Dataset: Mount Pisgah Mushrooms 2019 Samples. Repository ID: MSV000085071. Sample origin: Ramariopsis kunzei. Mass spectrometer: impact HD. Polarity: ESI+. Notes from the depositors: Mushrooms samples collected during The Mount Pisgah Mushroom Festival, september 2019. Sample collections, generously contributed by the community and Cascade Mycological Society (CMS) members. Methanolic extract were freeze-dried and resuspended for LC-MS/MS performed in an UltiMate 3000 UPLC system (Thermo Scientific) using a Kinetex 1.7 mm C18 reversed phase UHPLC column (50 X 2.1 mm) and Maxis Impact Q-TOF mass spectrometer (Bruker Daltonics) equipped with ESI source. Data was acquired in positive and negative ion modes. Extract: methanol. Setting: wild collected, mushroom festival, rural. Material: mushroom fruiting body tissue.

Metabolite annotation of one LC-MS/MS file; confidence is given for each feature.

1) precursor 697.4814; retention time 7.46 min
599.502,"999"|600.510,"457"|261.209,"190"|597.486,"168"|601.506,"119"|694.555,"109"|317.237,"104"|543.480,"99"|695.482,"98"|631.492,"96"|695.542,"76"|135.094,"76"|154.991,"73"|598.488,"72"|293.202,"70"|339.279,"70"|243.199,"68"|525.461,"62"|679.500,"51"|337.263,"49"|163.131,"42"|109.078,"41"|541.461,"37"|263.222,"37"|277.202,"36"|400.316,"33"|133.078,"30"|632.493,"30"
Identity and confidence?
Lipid PA 36:4 (C39H69O8P, [M+H]+); chains and positions are not fixed. Confidence 0.91.
Assigned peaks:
543.480 = C36H63O3+
597.486 = C39H65O4+ loss of H5O4P
599.502 = C39H67O4+ loss of H3PO4
600.510 = C39H68O4+•

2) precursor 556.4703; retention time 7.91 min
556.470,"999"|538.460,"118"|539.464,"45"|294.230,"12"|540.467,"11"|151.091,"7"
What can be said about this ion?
Composition C36H62NO3+; not identified further. Confidence 0.97.
Assigned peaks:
538.460 = C36H60NO2+ loss of H2O
556.470 = C36H62NO3+ (precursor)

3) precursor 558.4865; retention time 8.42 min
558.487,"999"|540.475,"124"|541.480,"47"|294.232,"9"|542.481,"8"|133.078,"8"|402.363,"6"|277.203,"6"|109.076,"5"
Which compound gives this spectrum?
Composition C36H64NO3+; not identified further. Confidence 0.98.
Assigned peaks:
540.475 = C36H62NO2+ loss of H2O
558.487 = C36H64NO3+ (precursor)

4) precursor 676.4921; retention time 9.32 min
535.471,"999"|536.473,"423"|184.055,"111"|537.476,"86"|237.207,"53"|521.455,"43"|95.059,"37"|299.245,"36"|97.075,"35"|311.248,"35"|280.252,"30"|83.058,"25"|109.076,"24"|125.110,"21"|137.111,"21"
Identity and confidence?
Lipid: PE 31:1 (C36H70NO8P, [M+H]+). Only the total of carbons and double bonds is known.
Assigned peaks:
521.455 = C33H61O4+
535.471 = C34H63O4+
